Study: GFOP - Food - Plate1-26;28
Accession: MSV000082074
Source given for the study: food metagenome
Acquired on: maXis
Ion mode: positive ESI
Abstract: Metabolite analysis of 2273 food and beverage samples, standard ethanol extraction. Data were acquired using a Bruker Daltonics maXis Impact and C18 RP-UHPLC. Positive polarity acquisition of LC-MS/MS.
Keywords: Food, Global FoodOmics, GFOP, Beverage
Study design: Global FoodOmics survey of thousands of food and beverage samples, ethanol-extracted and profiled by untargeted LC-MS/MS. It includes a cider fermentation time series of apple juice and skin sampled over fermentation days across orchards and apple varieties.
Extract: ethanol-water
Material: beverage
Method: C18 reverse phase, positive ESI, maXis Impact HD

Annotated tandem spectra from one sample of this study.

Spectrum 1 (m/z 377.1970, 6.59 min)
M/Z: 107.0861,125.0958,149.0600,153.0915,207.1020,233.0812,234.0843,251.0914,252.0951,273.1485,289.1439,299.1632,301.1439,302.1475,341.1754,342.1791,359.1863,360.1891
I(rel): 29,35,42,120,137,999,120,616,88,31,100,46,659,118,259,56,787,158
ion: -,-,C9H9O2+,C9H13O2+,C12H15O3+ (C9H14O3 lost),C13H13O4+ (C8H16O2 lost),-,C13H15O5+ (C8H14O lost),-,-,C17H21O4+ (C4H8O2 lost),C19H23O3+ (C2H6O3 lost),C18H21O4+ (C3H8O2 lost),-,C21H25O4+ (2 H2O lost),-,C21H27O5+ (H2O lost),-
Call: C21H29O6+; most likely C21H28O6 as [M+H]+. No structure assigned. Class: Benzopyrans.

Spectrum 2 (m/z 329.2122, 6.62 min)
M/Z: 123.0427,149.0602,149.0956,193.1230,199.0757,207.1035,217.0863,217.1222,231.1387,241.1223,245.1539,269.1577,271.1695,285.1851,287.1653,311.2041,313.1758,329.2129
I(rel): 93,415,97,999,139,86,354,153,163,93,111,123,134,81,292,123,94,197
ion: -,C9H9O2+ (C12H20O lost),C10H13O+ (C11H16O2 lost),C12H17O2+ (C9H12O lost),C13H11O2+ (C8H18O lost),-,C13H13O3+ (C8H16 lost),C14H17O2+ (C7H12O lost),C15H19O2+ (C6H10O lost),C16H17O2+ (C5H12O lost),C16H21O2+ (C5H8O lost),-,C18H23O2+ (C3H6O lost),C19H25O2+ (C2H4O lost),C18H23O3+ (C3H6 lost),-,-,C21H29O3+ (precursor)
Call: The ion is C21H29O3+.

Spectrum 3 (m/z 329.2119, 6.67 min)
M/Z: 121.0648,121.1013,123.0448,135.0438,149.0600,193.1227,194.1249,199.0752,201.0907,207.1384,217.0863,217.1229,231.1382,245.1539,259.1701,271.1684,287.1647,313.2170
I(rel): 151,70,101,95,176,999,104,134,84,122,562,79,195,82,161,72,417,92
ion: C8H9O+,C9H13+,C7H7O2+,C8H7O2+ (C13H22O lost),C9H9O2+ (C12H20O lost),C12H17O2+ (C9H12O lost),-,C13H11O2+ (C8H18O lost),C13H13O2+ (C8H16O lost),C13H19O2+ (C8H10O lost),C13H13O3+ (C8H16 lost),C14H17O2+ (C7H12O lost),C15H19O2+ (C6H10O lost),C16H21O2+ (C5H8O lost),C17H23O2+ (C4H6O lost),C18H23O2+ (C3H6O lost),C18H23O3+ (C3H6 lost),-
Call: The ion is C21H29O3+.

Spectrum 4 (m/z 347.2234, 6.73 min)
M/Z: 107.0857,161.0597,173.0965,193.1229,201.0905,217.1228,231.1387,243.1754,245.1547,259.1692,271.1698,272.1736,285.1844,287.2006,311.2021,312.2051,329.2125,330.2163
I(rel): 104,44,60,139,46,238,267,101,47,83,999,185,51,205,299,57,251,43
ion: C8H11+,C10H9O2+ (C11H22O2 lost),C12H13O+ (C9H18O3 lost),C12H17O2+ (C9H14O2 lost),C13H13O2+ (C8H18O2 lost),C14H17O2+ (C7H14O2 lost),C15H19O2+ (C6H12O2 lost),C17H23O+ (C4H8O3 lost),C16H21O2+ (C5H10O2 lost),C17H23O2+ (C4H8O2 lost),C18H23O2+ (C3H8O2 lost),-,C19H25O2+ (C2H6O2 lost),C19H27O2+ (C2H4O2 lost),C21H27O2+ (2 H2O lost),-,C21H29O3+ (H2O lost),-
Call: The ion is C21H31O4+.

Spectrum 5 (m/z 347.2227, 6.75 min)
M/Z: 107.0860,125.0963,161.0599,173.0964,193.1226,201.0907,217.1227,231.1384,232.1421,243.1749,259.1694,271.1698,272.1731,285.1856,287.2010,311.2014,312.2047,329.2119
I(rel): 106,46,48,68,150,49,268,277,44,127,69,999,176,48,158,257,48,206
ion: C8H11+,C8H13O+,C10H9O2+ (C11H22O2 lost),C12H13O+ (C9H18O3 lost),C12H17O2+ (C9H14O2 lost),C13H13O2+ (C8H18O2 lost),C14H17O2+ (C7H14O2 lost),C15H19O2+ (C6H12O2 lost),-,C17H23O+ (C4H8O3 lost),C17H23O2+ (C4H8O2 lost),C18H23O2+ (C3H8O2 lost),-,C19H25O2+ (C2H6O2 lost),C19H27O2+ (C2H4O2 lost),C21H27O2+ (2 H2O lost),-,C21H29O3+ (H2O lost)
Call: The ion is C21H31O4+.

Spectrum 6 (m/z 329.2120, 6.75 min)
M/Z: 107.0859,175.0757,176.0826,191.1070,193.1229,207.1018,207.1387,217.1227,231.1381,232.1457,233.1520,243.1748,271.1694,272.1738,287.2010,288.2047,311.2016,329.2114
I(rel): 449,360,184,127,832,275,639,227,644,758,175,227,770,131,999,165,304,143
ion: C8H11+,C11H11O2+ (C10H18O lost),C11H12O2+•,C12H15O2+ (C9H14O lost),C12H17O2+ (C9H12O lost),C12H15O3+ (C9H14 lost),C13H19O2+ (C8H10O lost),C14H17O2+ (C7H12O lost),C15H19O2+ (C6H10O lost),C15H20O2+•,-,C17H23O+ (C4H6O2 lost),C18H23O2+ (C3H6O lost),-,C19H27O2+ (C2H2O lost),-,C21H27O2+ (H2O lost),C21H29O3+ (precursor)
Call: The ion is C21H29O3+.

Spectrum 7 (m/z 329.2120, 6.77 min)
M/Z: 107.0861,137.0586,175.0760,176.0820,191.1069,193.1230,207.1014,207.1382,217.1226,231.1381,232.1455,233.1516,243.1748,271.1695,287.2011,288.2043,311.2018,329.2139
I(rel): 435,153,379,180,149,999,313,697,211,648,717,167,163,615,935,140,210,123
ion: C8H11+,-,C11H11O2+ (C10H18O lost),-,C12H15O2+ (C9H14O lost),C12H17O2+ (C9H12O lost),C12H15O3+ (C9H14 lost),C13H19O2+ (C8H10O lost),C14H17O2+ (C7H12O lost),C15H19O2+ (C6H10O lost),C15H20O2+•,-,C17H23O+ (C4H6O2 lost),C18H23O2+ (C3H6O lost),C19H27O2+ (C2H2O lost),-,C21H27O2+ (H2O lost),C21H29O3+ (precursor)
Call: The ion is C21H29O3+.

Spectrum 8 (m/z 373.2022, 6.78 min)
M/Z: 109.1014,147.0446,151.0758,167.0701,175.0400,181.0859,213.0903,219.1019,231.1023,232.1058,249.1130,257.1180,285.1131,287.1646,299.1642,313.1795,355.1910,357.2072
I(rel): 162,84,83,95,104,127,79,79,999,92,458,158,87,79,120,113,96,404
ion: C8H13+,C9H7O2+,C9H11O2+,C9H11O3+,C10H7O3+ (C12H22O2 lost),C10H13O3+ (C12H16O2 lost),C14H13O2+ (C8H16O3 lost),C13H15O3+ (C9H14O2 lost),C14H15O3+ (C8H14O2 lost),-,C14H17O4+ (C8H12O lost),C16H17O3+ (C6H12O2 lost),C17H17O4+ (C5H12O lost),C18H23O3+ (C4H6O2 lost),C19H23O3+ (C3H6O2 lost),C20H25O3+ (C2H4O2 lost),C22H27O4+ (H2O lost),-
Call: The ion is C22H29O5+.

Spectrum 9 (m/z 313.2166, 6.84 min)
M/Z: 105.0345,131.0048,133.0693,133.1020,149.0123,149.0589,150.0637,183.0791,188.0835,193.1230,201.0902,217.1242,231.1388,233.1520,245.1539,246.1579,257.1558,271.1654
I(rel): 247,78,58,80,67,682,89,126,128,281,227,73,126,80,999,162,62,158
ion: C7H5O+,-,-,C10H13+ (C11H16O2 lost),-,C9H9O2+ (C12H20 lost),-,-,C12H12O2+•,C12H17O2+ (C9H12 lost),C13H13O2+ (C8H16 lost),-,C15H19O2+ (C6H10 lost),-,C16H21O2+ (C5H8 lost),-,-,-
Call: The ion is C21H29O2+.
Possible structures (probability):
  11-Hydroxy-THC, CCCCCc1cc(O)c2c(c1)OC(C)(C)C1CCC(CO)=CC21 as [M+H-H2O]+ (0.22)
  7-Hydroxycannabidiol, C=C(C)C1CCC(CO)=CC1c1c(O)cc(CCCCC)cc1O as [M+H-H2O]+ (0.13)
  C=C(C)C1CCC(C)=C2Oc3cc(CCCCC)cc(O)c3C21 as [M+H]+ (0.10)
  8-Hydroxy-delta-9-THC, CCCCCc1cc(O)c2c(c1)OC(C)(C)C1CC(O)C(C)=CC21 as [M+H-H2O]+ (0.09)
  not listed (0.46)

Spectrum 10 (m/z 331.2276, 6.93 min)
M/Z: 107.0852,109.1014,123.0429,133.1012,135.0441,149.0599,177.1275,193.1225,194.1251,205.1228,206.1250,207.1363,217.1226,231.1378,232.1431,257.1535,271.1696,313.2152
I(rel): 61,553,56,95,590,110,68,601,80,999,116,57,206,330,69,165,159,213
ion: C8H11+,C8H13+,-,C10H13+ (C11H18O3 lost),C8H7O2+ (C13H24O lost),C9H9O2+ (C12H22O lost),C12H17O+ (C9H14O2 lost),C12H17O2+ (C9H14O lost),-,C13H17O2+ (C8H14O lost),-,-,C14H17O2+ (C7H14O lost),C15H19O2+ (C6H12O lost),-,C17H21O2+ (C4H10O lost),C18H23O2+ (C3H8O lost),C21H29O2+ (H2O lost)
Call: The ion is C21H31O3+.

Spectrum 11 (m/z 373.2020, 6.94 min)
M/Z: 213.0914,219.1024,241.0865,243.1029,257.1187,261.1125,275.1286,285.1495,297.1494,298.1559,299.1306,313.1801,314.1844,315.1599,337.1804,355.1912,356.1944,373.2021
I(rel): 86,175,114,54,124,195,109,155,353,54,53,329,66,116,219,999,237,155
ion: C14H13O2+ (C8H16O3 lost),C13H15O3+ (C9H14O2 lost),C15H13O3+ (C7H16O2 lost),C15H15O3+ (C7H14O2 lost),C16H17O3+ (C6H12O2 lost),C15H17O4+ (C7H12O lost),C16H19O4+ (C6H10O lost),C18H21O3+ (C4H8O2 lost),C19H21O3+ (C3H8O2 lost),-,-,C20H25O3+ (C2H4O2 lost),-,C19H23O4+ (C3H6O lost),C22H25O3+ (2 H2O lost),C22H27O4+ (H2O lost),-,C22H29O5+ (precursor)
Call: The ion is C22H29O5+.

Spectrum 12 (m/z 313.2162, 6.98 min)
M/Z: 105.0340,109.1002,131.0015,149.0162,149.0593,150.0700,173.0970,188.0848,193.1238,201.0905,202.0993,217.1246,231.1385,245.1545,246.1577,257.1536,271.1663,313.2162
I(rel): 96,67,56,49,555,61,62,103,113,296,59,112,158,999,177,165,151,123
ion: C7H5O+,-,-,-,C9H9O2+ (C12H20 lost),-,C12H13O+ (C9H16O lost),-,-,C13H13O2+ (C8H16 lost),-,-,C15H19O2+ (C6H10 lost),C16H21O2+ (C5H8 lost),-,C17H21O2+ (C4H8 lost),-,C21H29O2+ (precursor)
Call: The ion is C21H29O2+.
Possible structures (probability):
  11-Hydroxy-THC, CCCCCc1cc(O)c2c(c1)OC(C)(C)C1CCC(CO)=CC21 as [M+H-H2O]+ (0.22)
  7-Hydroxycannabidiol, C=C(C)C1CCC(CO)=CC1c1c(O)cc(CCCCC)cc1O as [M+H-H2O]+ (0.13)
  C=C(C)C1CCC(C)=C2Oc3cc(CCCCC)cc(O)c3C21 as [M+H]+ (0.10)
  8-Hydroxy-delta-9-THC, CCCCCc1cc(O)c2c(c1)OC(C)(C)C1CC(O)C(C)=CC21 as [M+H-H2O]+ (0.09)
  not listed (0.46)

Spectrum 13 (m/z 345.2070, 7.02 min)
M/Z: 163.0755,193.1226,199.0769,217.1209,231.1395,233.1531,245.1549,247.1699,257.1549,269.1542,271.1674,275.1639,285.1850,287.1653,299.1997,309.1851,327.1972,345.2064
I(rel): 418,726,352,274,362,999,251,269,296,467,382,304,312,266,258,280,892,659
ion: C10H11O2+ (C11H18O2 lost),C12H17O2+ (C9H12O2 lost),-,-,C15H19O2+ (C6H10O2 lost),C15H21O2+ (C6H8O2 lost),C16H21O2+ (C5H8O2 lost),C16H23O2+ (C5H6O2 lost),C17H21O2+ (C4H8O2 lost),C18H21O2+ (C3H8O2 lost),-,C17H23O3+ (C4H6O lost),C19H25O2+ (C2H4O2 lost),C18H23O3+ (C3H6O lost),C20H27O2+ (CH2O2 lost),C21H25O2+ (2 H2O lost),C21H27O3+ (H2O lost),C21H29O4+ (precursor)
Call: The ion is C21H29O4+. Class: Benzopyrans.

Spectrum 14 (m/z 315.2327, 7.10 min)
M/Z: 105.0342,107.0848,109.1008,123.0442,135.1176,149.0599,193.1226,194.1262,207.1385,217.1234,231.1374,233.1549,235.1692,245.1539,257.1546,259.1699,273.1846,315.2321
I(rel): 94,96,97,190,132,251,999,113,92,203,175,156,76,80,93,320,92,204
ion: C7H5O+,C8H11+,C8H13+,C7H7O2+ (C14H24 lost),C10H15+ (C11H16O2 lost),C9H9O2+ (C12H22 lost),C12H17O2+ (C9H14 lost),-,C13H19O2+ (C8H12 lost),C14H17O2+ (C7H14 lost),C15H19O2+ (C6H12 lost),C15H21O2+ (C6H10 lost),C15H23O2+ (C6H8 lost),C16H21O2+ (C5H10 lost),C17H21O2+ (C4H10 lost),C17H23O2+ (C4H8 lost),C18H25O2+ (C3H6 lost),C21H31O2+ (precursor)
Call: The ion is C21H31O2+.

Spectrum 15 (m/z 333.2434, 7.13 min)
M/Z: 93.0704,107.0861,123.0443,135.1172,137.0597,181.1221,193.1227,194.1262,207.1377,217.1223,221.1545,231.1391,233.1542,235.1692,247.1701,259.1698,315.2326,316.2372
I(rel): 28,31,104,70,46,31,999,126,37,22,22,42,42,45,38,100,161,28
ion: C7H9+,C8H11+,C7H7O2+,C10H15+ (C11H18O3 lost),C8H9O2+ (C13H24O lost),C11H17O2+ (C10H16O lost),C12H17O2+ (C9H16O lost),-,C13H19O2+ (C8H14O lost),C14H17O2+ (C7H16O lost),C14H21O2+ (C7H12O lost),C15H19O2+ (C6H14O lost),C15H21O2+ (C6H12O lost),C15H23O2+ (C6H10O lost),C16H23O2+ (C5H10O lost),C17H23O2+ (C4H10O lost),C21H31O2+ (H2O lost),-
Call: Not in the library, but it fragments like Cannabidiol (C=C(C)C1CCC(C)=CC1c1c(O)cc(CCCCC)cc1O) offset by +18.0106 = +H2O. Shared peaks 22, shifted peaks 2. That gives C21H33O3+. The formula is firmer than the structure.

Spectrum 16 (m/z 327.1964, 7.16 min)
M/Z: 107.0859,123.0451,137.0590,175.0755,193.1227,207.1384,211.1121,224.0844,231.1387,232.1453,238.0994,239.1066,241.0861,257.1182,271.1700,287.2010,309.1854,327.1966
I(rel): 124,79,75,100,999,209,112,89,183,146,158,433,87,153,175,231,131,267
ion: C8H11+,C7H7O2+,C8H9O2+ (C13H18O lost),C11H11O2+ (C10H16O lost),C12H17O2+ (C9H10O lost),C13H19O2+ (C8H8O lost),C15H15O+ (C6H12O2 lost),-,C15H19O2+ (C6H8O lost),C15H20O2+•,C16H14O2+•,C16H15O2+ (C5H12O lost),C15H13O3+ (C6H14 lost),C16H17O3+ (C5H10 lost),C18H23O2+ (C3H4O lost),-,C21H25O2+ (H2O lost),C21H27O3+ (precursor)
Call: The ion is C21H27O3+.

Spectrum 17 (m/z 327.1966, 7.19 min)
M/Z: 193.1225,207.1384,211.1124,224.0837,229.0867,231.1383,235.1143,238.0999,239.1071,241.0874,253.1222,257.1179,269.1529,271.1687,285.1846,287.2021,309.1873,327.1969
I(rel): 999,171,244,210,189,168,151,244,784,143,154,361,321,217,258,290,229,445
ion: C12H17O2+ (C9H10O lost),C13H19O2+ (C8H8O lost),C15H15O+ (C6H12O2 lost),C15H12O2+•,C14H13O3+ (C7H14 lost),C15H19O2+ (C6H8O lost),-,C16H14O2+•,C16H15O2+ (C5H12O lost),C15H13O3+ (C6H14 lost),C17H17O2+ (C4H10O lost),C16H17O3+ (C5H10 lost),C18H21O2+ (C3H6O lost),C18H23O2+ (C3H4O lost),C19H25O2+ (C2H2O lost),-,-,C21H27O3+ (precursor)
Call: The ion is C21H27O3+.

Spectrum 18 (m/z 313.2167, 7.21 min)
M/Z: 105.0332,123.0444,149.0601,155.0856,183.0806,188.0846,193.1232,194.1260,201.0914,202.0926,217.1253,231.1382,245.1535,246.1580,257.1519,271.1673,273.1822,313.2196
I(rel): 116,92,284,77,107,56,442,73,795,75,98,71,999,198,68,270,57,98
ion: C7H5O+,C7H7O2+ (C14H22 lost),C9H9O2+ (C12H20 lost),C12H11+ (C9H18O2 lost),C13H11O+ (C8H18O lost),-,C12H17O2+ (C9H12 lost),-,C13H13O2+ (C8H16 lost),-,-,C15H19O2+ (C6H10 lost),C16H21O2+ (C5H8 lost),-,-,-,-,C21H29O2+ (precursor)
Call: The ion is C21H29O2+.
Possible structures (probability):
  11-Hydroxy-THC, CCCCCc1cc(O)c2c(c1)OC(C)(C)C1CCC(CO)=CC21 as [M+H-H2O]+ (0.22)
  7-Hydroxycannabidiol, C=C(C)C1CCC(CO)=CC1c1c(O)cc(CCCCC)cc1O as [M+H-H2O]+ (0.13)
  C=C(C)C1CCC(C)=C2Oc3cc(CCCCC)cc(O)c3C21 as [M+H]+ (0.10)
  8-Hydroxy-delta-9-THC, CCCCCc1cc(O)c2c(c1)OC(C)(C)C1CC(O)C(C)=CC21 as [M+H-H2O]+ (0.09)
  not listed (0.46)

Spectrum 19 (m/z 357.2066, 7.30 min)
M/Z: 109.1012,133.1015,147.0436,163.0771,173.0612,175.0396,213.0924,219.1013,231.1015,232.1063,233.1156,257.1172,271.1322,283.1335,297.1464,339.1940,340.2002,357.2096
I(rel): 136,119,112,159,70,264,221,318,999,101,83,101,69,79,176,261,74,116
ion: C8H13+,C10H13+,C9H7O2+,-,-,C10H7O3+ (C12H22O lost),C14H13O2+ (C8H16O2 lost),C13H15O3+ (C9H14O lost),C14H15O3+ (C8H14O lost),-,-,C16H17O3+ (C6H12O lost),C17H19O3+ (C5H10O lost),C18H19O3+ (C4H10O lost),-,C22H27O3+ (H2O lost),-,C22H29O4+ (precursor)
Call: The ion is C22H29O4+.

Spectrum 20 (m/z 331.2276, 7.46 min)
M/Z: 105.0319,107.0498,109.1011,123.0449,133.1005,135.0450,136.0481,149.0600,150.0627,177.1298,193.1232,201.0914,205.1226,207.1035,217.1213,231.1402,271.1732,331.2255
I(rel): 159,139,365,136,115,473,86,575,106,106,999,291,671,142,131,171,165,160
ion: -,C7H7O+,C8H13+,C7H7O2+,C10H13+ (C11H18O3 lost),C8H7O2+ (C13H24O lost),-,C9H9O2+ (C12H22O lost),-,-,C12H17O2+ (C9H14O lost),C13H13O2+ (C8H18O lost),C13H17O2+ (C8H14O lost),-,C14H17O2+ (C7H14O lost),-,-,C21H31O3+ (precursor)
Call: The ion is C21H31O3+.

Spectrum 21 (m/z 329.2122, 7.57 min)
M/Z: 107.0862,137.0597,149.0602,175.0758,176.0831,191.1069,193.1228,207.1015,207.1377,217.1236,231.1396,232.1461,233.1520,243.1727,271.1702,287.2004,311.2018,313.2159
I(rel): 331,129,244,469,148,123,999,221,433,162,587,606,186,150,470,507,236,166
ion: C8H11+,C8H9O2+ (C13H20O lost),C9H9O2+ (C12H20O lost),C11H11O2+ (C10H18O lost),C11H12O2+•,C12H15O2+ (C9H14O lost),C12H17O2+ (C9H12O lost),C12H15O3+ (C9H14 lost),C13H19O2+ (C8H10O lost),C14H17O2+ (C7H12O lost),C15H19O2+ (C6H10O lost),C15H20O2+•,-,-,C18H23O2+ (C3H6O lost),C19H27O2+ (C2H2O lost),C21H27O2+ (H2O lost),-
Call: The ion is C21H29O3+.

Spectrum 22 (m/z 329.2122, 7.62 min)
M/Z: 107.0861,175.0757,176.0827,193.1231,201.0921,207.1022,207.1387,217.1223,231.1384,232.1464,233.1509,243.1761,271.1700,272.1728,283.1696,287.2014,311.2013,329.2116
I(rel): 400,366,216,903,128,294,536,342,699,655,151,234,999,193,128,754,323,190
ion: C8H11+,C11H11O2+ (C10H18O lost),C11H12O2+•,C12H17O2+ (C9H12O lost),C13H13O2+ (C8H16O lost),C12H15O3+ (C9H14 lost),C13H19O2+ (C8H10O lost),C14H17O2+ (C7H12O lost),C15H19O2+ (C6H10O lost),C15H20O2+•,-,-,C18H23O2+ (C3H6O lost),-,C19H23O2+ (C2H6O lost),C19H27O2+ (C2H2O lost),C21H27O2+ (H2O lost),C21H29O3+ (precursor)
Call: The ion is C21H29O3+.

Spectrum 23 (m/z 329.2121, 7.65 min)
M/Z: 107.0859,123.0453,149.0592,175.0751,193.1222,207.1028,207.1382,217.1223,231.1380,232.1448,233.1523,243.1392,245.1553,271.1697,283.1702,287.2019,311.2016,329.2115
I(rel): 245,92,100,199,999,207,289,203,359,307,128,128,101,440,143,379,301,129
ion: C8H11+,-,C9H9O2+ (C12H20O lost),C11H11O2+ (C10H18O lost),C12H17O2+ (C9H12O lost),C12H15O3+ (C9H14 lost),C13H19O2+ (C8H10O lost),C14H17O2+ (C7H12O lost),C15H19O2+ (C6H10O lost),C15H20O2+•,C15H21O2+ (C6H8O lost),C16H19O2+ (C5H10O lost),-,C18H23O2+ (C3H6O lost),C19H23O2+ (C2H6O lost),C19H27O2+ (C2H2O lost),C21H27O2+ (H2O lost),C21H29O3+ (precursor)
Call: The ion is C21H29O3+.

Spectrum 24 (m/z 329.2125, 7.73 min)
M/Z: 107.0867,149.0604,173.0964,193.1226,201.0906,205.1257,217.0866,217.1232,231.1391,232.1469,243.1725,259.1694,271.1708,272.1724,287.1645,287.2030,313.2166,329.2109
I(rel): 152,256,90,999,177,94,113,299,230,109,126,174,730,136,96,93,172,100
ion: -,C9H9O2+ (C12H20O lost),C12H13O+ (C9H16O2 lost),C12H17O2+ (C9H12O lost),C13H13O2+ (C8H16O lost),-,C13H13O3+ (C8H16 lost),C14H17O2+ (C7H12O lost),C15H19O2+ (C6H10O lost),C15H20O2+•,-,C17H23O2+ (C4H6O lost),C18H23O2+ (C3H6O lost),-,C18H23O3+ (C3H6 lost),-,-,C21H29O3+ (precursor)
Call: Ion formula probably C21H29O3+.

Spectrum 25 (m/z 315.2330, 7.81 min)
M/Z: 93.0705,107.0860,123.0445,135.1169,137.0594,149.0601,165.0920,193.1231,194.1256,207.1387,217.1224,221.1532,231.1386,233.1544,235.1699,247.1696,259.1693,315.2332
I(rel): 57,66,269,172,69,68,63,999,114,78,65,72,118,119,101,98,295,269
ion: C7H9+,C8H11+,C7H7O2+ (C14H24 lost),C10H15+ (C11H16O2 lost),C8H9O2+ (C13H22 lost),C9H9O2+ (C12H22 lost),C10H13O2+ (C11H18 lost),C12H17O2+ (C9H14 lost),-,C13H19O2+ (C8H12 lost),C14H17O2+ (C7H14 lost),C14H21O2+ (C7H10 lost),C15H19O2+ (C6H12 lost),C15H21O2+ (C6H10 lost),C15H23O2+ (C6H8 lost),C16H23O2+ (C5H8 lost),C17H23O2+ (C4H8 lost),C21H31O2+ (precursor)
Call: The ion is C21H31O2+.

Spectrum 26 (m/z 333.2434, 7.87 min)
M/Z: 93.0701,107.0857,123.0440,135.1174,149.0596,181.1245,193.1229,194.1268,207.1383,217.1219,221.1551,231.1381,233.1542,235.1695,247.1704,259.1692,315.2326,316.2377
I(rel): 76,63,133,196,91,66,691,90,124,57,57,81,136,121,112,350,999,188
ion: C7H9+,C8H11+,C7H7O2+,C10H15+ (C11H18O3 lost),C9H9O2+ (C12H24O lost),-,C12H17O2+ (C9H16O lost),-,C13H19O2+ (C8H14O lost),C14H17O2+ (C7H16O lost),C14H21O2+ (C7H12O lost),C15H19O2+ (C6H14O lost),C15H21O2+ (C6H12O lost),C15H23O2+ (C6H10O lost),C16H23O2+ (C5H10O lost),C17H23O2+ (C4H10O lost),C21H31O2+ (H2O lost),-
Call: The ion is C21H33O3+.

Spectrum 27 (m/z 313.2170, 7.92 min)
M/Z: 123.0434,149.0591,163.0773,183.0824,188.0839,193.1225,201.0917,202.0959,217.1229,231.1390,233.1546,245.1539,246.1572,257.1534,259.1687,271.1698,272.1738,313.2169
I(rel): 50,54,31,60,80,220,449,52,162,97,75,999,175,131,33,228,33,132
ion: C7H7O2+ (C14H22 lost),C9H9O2+ (C12H20 lost),-,-,-,C12H17O2+ (C9H12 lost),C13H13O2+ (C8H16 lost),-,C14H17O2+ (C7H12 lost),C15H19O2+ (C6H10 lost),C15H21O2+ (C6H8 lost),C16H21O2+ (C5H8 lost),-,C17H21O2+ (C4H8 lost),-,C18H23O2+ (C3H6 lost),-,C21H29O2+ (precursor)
Call: The ion is C21H29O2+.
Possible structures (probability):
  11-Hydroxy-THC, CCCCCc1cc(O)c2c(c1)OC(C)(C)C1CCC(CO)=CC21 as [M+H-H2O]+ (0.18)
  7-Hydroxycannabidiol, C=C(C)C1CCC(CO)=CC1c1c(O)cc(CCCCC)cc1O as [M+H-H2O]+ (0.13)
  C=C(C)C1CCC(C)=C2Oc3cc(CCCCC)cc(O)c3C21 as [M+H]+ (0.10)
  8-Hydroxy-delta-9-THC, CCCCCc1cc(O)c2c(c1)OC(C)(C)C1CC(O)C(C)=CC21 as [M+H-H2O]+ (0.09)
  not listed (0.50)

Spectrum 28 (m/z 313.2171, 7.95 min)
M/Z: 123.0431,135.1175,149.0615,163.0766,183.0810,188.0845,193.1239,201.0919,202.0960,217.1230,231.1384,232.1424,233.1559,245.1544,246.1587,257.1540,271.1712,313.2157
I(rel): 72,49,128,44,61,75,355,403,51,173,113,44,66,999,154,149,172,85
ion: C7H7O2+ (C14H22 lost),C10H15+ (C11H14O2 lost),-,-,C13H11O+ (C8H18O lost),-,-,C13H13O2+ (C8H16 lost),-,C14H17O2+ (C7H12 lost),C15H19O2+ (C6H10 lost),-,-,C16H21O2+ (C5H8 lost),-,C17H21O2+ (C4H8 lost),-,C21H29O2+ (precursor)
Call: The ion is C21H29O2+.
Possible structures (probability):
  11-Hydroxy-THC, CCCCCc1cc(O)c2c(c1)OC(C)(C)C1CCC(CO)=CC21 as [M+H-H2O]+ (0.18)
  7-Hydroxycannabidiol, C=C(C)C1CCC(CO)=CC1c1c(O)cc(CCCCC)cc1O as [M+H-H2O]+ (0.13)
  C=C(C)C1CCC(C)=C2Oc3cc(CCCCC)cc(O)c3C21 as [M+H]+ (0.10)
  8-Hydroxy-delta-9-THC, CCCCCc1cc(O)c2c(c1)OC(C)(C)C1CC(O)C(C)=CC21 as [M+H-H2O]+ (0.09)
  not listed (0.50)

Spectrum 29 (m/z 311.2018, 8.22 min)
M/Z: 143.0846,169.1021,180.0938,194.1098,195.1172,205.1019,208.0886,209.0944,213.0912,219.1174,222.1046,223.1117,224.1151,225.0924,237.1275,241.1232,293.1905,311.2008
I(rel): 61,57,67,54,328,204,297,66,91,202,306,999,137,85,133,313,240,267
ion: C11H11+ (C10H16O2 lost),C13H13+ (C8H14O2 lost),-,-,C15H15+ (C6H12O2 lost),-,C15H12O+•,-,C14H13O2+ (C7H14 lost),-,C16H14O+•,C16H15O+ (C5H12O lost),-,C15H13O2+ (C6H14 lost),C17H17O+ (C4H10O lost),C16H17O2+ (C5H10 lost),C21H25O+ (H2O lost),C21H27O2+ (precursor)
Call: Cannabinol, CCCCCc1cc(O)c2c(c1)OC(C)(C)c1ccc(C)cc1-2 or a close isomer (C21H26O2, [M+H]+).
Possible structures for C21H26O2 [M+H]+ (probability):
  Cannabinol, CCCCCc1cc(O)c2c(c1)OC(C)(C)c1ccc(C)cc1-2 (0.23)
  2,4,6-trimethyl-3-pentyl-6H-benzo[c]chromen-1-ol, CCCCCc1c(C)c(O)c2c(c1C)OC(C)c1ccccc1-2 (0.07)
  not listed (0.70)
